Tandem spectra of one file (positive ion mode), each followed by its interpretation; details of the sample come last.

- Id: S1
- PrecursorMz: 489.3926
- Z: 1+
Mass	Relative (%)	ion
131.0860	4	C10H11+
149.0960	3	C10H13O+
165.0919	4	C10H13O2+
177.0911	13	C11H13O2+
191.1445	3
359.2921	3	C24H39O2+
373.3137	3
401.3754	3	C28H49O+
411.3573	3
429.3715	69	C29H49O2+
489.3927	100	C31H53O4+ (precursor)
//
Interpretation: Composition C31H53O4+; not identified further. Confidence 0.98. Retention 345 s.

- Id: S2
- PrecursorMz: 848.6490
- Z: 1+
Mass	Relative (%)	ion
184.0728	10	C5H15NO4P+
653.5315	1
677.5058	1
677.5468	1	C38H78O7P+
777.5261	1
789.5946	2
790.6198	9	C48H87O6P+•
801.5362	2
814.6315	2
836.6133	15
837.6215	4
848.6460	100	C50H91NO7P+ (precursor)
//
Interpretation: Lipid: PC O-42:6 (C50H90NO7P, [M+H]+). Retention 448 s.

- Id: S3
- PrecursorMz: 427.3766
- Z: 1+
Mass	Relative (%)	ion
105.0266	11
121.0973	7
139.1120	12	C9H15O+
165.0835	4
185.1180	100	C10H17O3+
203.1266	4	C10H19O4+
297.2381	8
297.2460	11
315.2448	16
324.3194	7
383.1845	15
410.3967	9
427.3743	97	C26H51O4+ (precursor)
//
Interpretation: Composition C26H51O4+; not identified further. Another ion of the same compound would help confirm this. Confidence 0.91. Retention 332 s.

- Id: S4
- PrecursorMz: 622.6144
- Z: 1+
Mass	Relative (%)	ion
264.2672	28	C18H34N+
282.2793	4	C18H36NO+
586.5905	7	C40H76NO+
604.5977	100	C40H78NO2+
605.6166	6
622.6149	31	C40H80NO3+ (precursor)
//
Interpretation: Likely formula C40H79NO3 ([M+H]+, ion C40H80NO3+). Likely class: Sphingolipids. Confidence 1.00. Retention 479 s.

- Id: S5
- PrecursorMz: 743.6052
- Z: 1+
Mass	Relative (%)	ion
184.0719	26	C5H15NO4P+
314.2750	2
315.2809	2
600.5051	9
601.5103	9
602.5128	40
743.6020	100	C42H84N2O6P+ (precursor)
//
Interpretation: SM 37:2;O2, C42H83N2O6P, [M+H]+; sphingomyelin by its class-specific fragments. Retention 386 s.

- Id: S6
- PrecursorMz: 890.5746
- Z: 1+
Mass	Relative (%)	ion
184.0731	6	C5H15NO4P+
327.2876	4	C20H39O3+
613.5175	100	C40H69O4+
831.5709	12	C45H84O11P+
832.5743	92
873.5448	22	C46H82O13P+
//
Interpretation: Composition C46H85NO13P+; not identified further. Likely class: Glycerophospholipids. Confidence 0.98. Retention 347 s.

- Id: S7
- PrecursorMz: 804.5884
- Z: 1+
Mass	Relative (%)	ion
184.0735	96	C5H15NO4P+
579.5358	6	C37H71O4+
580.5375	23
642.6036	10
663.5692	100	C45H75O3+
//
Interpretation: Formula only (level 4): ion C47H83NO7P+; adduct uncertain. Retention 439 s.

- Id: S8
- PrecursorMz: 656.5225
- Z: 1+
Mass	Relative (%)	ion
267.2056	3
281.0105	4
285.2248	4
309.0482	12
311.2583	4	C19H35O3+
335.2634	3
337.2729	38	C21H37O3+
359.2578	9	C23H35O3+
361.2741	2	C23H37O3+
411.3064	3
549.3055	2
591.3669	13
600.3479	3
621.4274	5
621.4863	10	C41H65O4+
639.4354	6
639.4973	28	C41H67O5+
656.5255	100	C41H70NO5+ (precursor)
//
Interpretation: DG 18:2_20:5, C41H66O5, [M+NH4]+; diacylglycerol by its class-specific fragments. Retention 418 s.

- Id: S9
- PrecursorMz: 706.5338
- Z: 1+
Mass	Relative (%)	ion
175.1526	2
203.1789	4	C15H23+
269.2329	2
361.2722	16	C23H37O3+
385.2743	16	C25H37O3+
565.5172	47	C36H69O4+
671.5027	2	C38H72O7P+
689.5117	14	C38H74O8P+
706.5338	100	C38H77NO8P+ (precursor)
//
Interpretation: Lipid: PE 33:0 (C38H76NO8P, [M+H]+). Only the total of carbons and double bonds is known. Retention 426 s.

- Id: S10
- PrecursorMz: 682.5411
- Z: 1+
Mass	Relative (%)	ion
227.1787	2	C17H23+
269.2263	2	C20H29+
287.2338	2
311.2422	4
337.2731	49	C21H37O3+
361.2804	8
385.2712	10	C25H37O3+
647.4746	3
647.5058	10	C43H67O4+
665.5149	16	C43H69O5+
682.5368	100	C43H72NO5+ (precursor)
//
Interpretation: [M+NH4]+ of DG 18:2_22:6, C43H68O5 (rule-based lipid annotation). Retention 433 s.

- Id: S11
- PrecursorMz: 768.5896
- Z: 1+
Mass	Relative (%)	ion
184.0729	25	C5H15NO4P+
579.5291	2
627.5258	2
760.5827	31
768.5864	100	C44H83NO7P+ (precursor)
//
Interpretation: Lipid: PC O-36:4 (C44H82NO7P, [M+H]+). Sum composition; the individual chains are not resolved. Retention 401 s.

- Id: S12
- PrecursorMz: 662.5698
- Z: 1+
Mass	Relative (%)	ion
271.2499	2
291.2641	2
301.1353	3
302.1432	3
313.2744	3	C19H37O3+
335.2421	2
337.2745	31	C21H37O3+
339.2869	36	C21H39O3+
363.2921	15	C26H37N+•
365.3093	10
367.3255	5
384.1375	2
413.2544	2
627.4976	2
627.5326	24	C41H71O4+
627.5848	2
645.5493	28
662.5683	100	C41H76NO5+ (precursor)
//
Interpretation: Composition C41H76NO5+; not identified further. Confidence 0.99. Retention 477 s.

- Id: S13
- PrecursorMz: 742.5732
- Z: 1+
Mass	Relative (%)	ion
184.0733	25	C5H15NO4P+
502.3293	1	C26H49NO6P+
601.5198	21	C39H69O4+
734.5746	1
740.2137	1
742.5702	100	C42H81NO7P+ (precursor)
//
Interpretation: Level 3: PC O-34:3 | C42H80NO7P | [M+H]+. Only the total of carbons and double bonds is known. Retention 396 s.

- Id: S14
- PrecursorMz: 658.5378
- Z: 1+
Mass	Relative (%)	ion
203.1802	4	C15H23+
269.2268	4	C20H29+
287.2361	7	C20H31O+
337.2738	75	C21H37O3+
339.2899	20	C21H39O3+
359.2599	4
361.2721	13	C23H37O3+
623.5030	12	C41H67O4+
641.5110	36	C41H69O5+
658.5403	100	C41H72NO5+ (precursor)
//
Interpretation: [M+NH4]+ of DG 18:2_20:4, C41H68O5 (rule-based lipid annotation). Chain lengths come from the fragments; sn-positions and double-bond positions are open. Retention 438 s.

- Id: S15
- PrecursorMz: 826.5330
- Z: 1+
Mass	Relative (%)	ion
184.0719	1
621.4911	1
643.4666	13
767.4616	14	C43H69NaO8P+
808.5811	4
826.5334	100	C46H78NNaO8P+ (precursor)
//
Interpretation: Likely formula C46H78NO8P ([M+Na]+, ion C46H78NNaO8P+). Confidence 0.99. Retention 332 s.

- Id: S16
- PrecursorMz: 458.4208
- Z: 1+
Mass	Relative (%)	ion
98.0965	1	C6H12N+
156.1387	3	C9H18NO+
174.1480	11	C9H20NO2+
325.3096	12	C21H41O2+
440.4038	1
458.4203	100	C27H56NO4+ (precursor)
//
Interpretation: Likely formula C27H55NO4 ([M+H]+, ion C27H56NO4+). Confidence 0.94. Retention 306 s.
Chance of each structure for C27H55NO4 [M+H]+: CCCCCCCCCCCCCCCCCC(=O)OC(C)CN(CC(C)O)CC(C)O (in silico) (0.10); other (0.90)

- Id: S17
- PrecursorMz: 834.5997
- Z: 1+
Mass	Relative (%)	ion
86.0973	1	C5H12N+
124.9996	2	C2H6O4P+
184.0721	24	C5H15NO4P+
184.8564	2
184.9645	1
185.0649	2
185.1673	1
524.3706	2
550.3278	1	C30H49NO6P+
831.9386	8
834.5962	100	C48H85NO8P+ (precursor)
//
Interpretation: Level 3: PC 40:6 | C48H84NO8P | [M+H]+. Retention 404 s.

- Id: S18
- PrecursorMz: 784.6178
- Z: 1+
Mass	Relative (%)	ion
125.0001	4	C2H6O4P+
184.0724	100	C5H15NO4P+
185.0757	49
186.0772	22
782.0682	10
//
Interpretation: Precursor ion composition C45H87NO7P+; no structure assigned. Retention 376 s.

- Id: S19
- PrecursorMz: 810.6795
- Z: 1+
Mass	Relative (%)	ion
184.0732	5
264.2684	19	C18H34N+
612.6039	14
630.6176	45	C42H80NO2+
648.6257	8
792.6700	100	C48H90NO7+
810.6704	68
//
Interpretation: Tentative: HexCer 18:1;O2/24:1 (C48H91NO8, [M+H]+). Retention 479 s.

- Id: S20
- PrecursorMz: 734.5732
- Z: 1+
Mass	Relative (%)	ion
282.2798	7	C18H36NO+
536.5032	9	C34H66NO3+
554.5136	49	C34H68NO4+
572.5246	100	C34H70NO5+
734.5768	51	C40H80NO10+ (precursor)
//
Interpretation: Likely formula C40H79NO10 ([M+H]+, ion C40H80NO10+). Confidence 1.00. Retention 345 s.

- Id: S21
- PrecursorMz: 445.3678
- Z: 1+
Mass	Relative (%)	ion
135.1159	1	C10H15+
137.0592	2	C8H9O2+
139.0748	10	C8H11O2+
149.1323	2	C11H17+
151.0743	2	C9H11O2+
163.1476	2	C12H19+
165.0547	2	C9H9O3+
165.0907	3	C10H13O2+
193.0853	3	C11H13O3+
289.2890	8	C21H37+
307.2988	12	C21H39O+
385.3438	2	C27H45O+
399.3620	3	C28H47O+
403.3571	3	C27H47O2+
417.3709	9	C28H49O2+
427.3560	9	C29H47O2+
428.3781	3
445.3661	100	C29H49O3+ (precursor)
//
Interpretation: Composition C29H49O3+; not identified further. Confidence 0.98. Retention 360 s.

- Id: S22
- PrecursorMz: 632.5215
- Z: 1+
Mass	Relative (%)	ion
121.1019	3	C9H13+
243.2048	3
259.2015	3
261.2205	5	C18H29O+
269.2397	5
311.2519	9
311.2768	2
333.2475	5
335.2556	12	C21H35O3+
335.2705	3	C25H35+
337.2723	49	C21H37O3+
337.3094	3	C22H41O2+
339.2944	22
523.4604	11
597.4871	26	C39H65O4+
615.4958	55	C39H67O5+
632.5229	100	C39H70NO5+ (precursor)
//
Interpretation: Composition C39H70NO5+; not identified further. Confidence 1.00. Retention 425 s.

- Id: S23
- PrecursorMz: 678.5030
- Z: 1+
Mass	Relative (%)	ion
184.0725	16	C5H15NO4P+
400.4070	1
580.5344	3
617.1793	3
618.1831	14
637.3418	1
637.5403	3
637.5629	1
661.4341	1
678.4994	100	C36H73NO8P+ (precursor)
//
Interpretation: phosphatidylcholine; PC 28:0; C36H72NO8P; [M+H]+. Retention 316 s.

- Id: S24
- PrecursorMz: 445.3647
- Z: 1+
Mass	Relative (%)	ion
137.0593	5	C8H9O2+
151.0745	2	C9H11O2+
185.1151	2
193.1217	2	C12H17O2+
207.1377	2	C13H19O2+
221.1527	2	C14H21O2+
235.1718	2
249.1821	2
263.2021	3	C17H27O2+
305.2117	2	C19H29O3+
361.2914	2
385.3451	11	C27H45O+
399.3623	8	C28H47O+
403.3586	9	C27H47O2+
417.3704	17	C28H49O2+
427.3542	9	C29H47O2+
428.3819	6
445.3676	100	C29H49O3+ (precursor)
//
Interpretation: Composition C29H49O3+; not identified further. Confidence 0.97. Retention 299 s.

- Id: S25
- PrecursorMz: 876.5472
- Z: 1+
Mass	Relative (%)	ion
671.5023	1
693.4827	12
817.4751	12	C47H71NaO8P+
873.7462	1
876.5507	100	C50H80NNaO8P+ (precursor)
//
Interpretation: Likely formula C50H80NO8P ([M+Na]+, ion C50H80NNaO8P+). Confidence 0.91. Retention 344 s.

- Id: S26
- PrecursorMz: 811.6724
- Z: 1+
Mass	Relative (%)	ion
146.9817	5
184.0732	100	C5H15NO4P+
606.5513	11
627.5314	6
628.5349	34
751.5235	6
752.5261	55
793.6521	7	C47H90N2O5P+
809.0444	7
//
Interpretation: Likely formula C47H91N2O6P ([M+H]+, ion C47H92N2O6P+). Confidence 0.98. Retention 435 s.

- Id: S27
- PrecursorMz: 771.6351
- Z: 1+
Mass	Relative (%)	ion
184.0728	24	C5H15NO4P+
342.3053	2
628.5370	7
629.5377	7
630.5422	35
771.6263	100
//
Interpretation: Lipid: SM 39:2;O2 (C44H87N2O6P, [M+H]+). Sum composition; the individual chains are not resolved. Retention 419 s.

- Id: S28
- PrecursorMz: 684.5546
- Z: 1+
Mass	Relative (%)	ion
293.2276	3	C22H29+
311.2354	6	C22H31O+
339.2890	71	C21H39O3+
385.2690	11
649.5216	11	C43H69O4+
667.4680	11
667.5090	7
667.5434	8
684.5535	100	C43H74NO5+ (precursor)
//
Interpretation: Likely formula C43H70O5 ([M+NH4]+, ion C43H74NO5+). Confidence 0.99. Retention 457 s.

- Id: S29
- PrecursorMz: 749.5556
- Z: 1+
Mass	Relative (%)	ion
301.1409	2
302.1465	2
303.1458	1
470.3716	1	C25H54NNaO3P+
471.3767	1
566.4879	10
690.4824	21	C38H70NNaO6P+
691.5758	2
749.5541	100	C41H79N2NaO6P+ (precursor)
//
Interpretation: Likely formula C41H79N2O6P ([M+Na]+, ion C41H79N2NaO6P+). Likely class: Sphingolipids. Confidence 0.96. Retention 334 s.

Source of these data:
Sample origin: Mus musculus
Run details: strain: C57BL/6; material: plasma; time: 16 weeks of age; treatment: high-fat diet plus streptozotocin
Title: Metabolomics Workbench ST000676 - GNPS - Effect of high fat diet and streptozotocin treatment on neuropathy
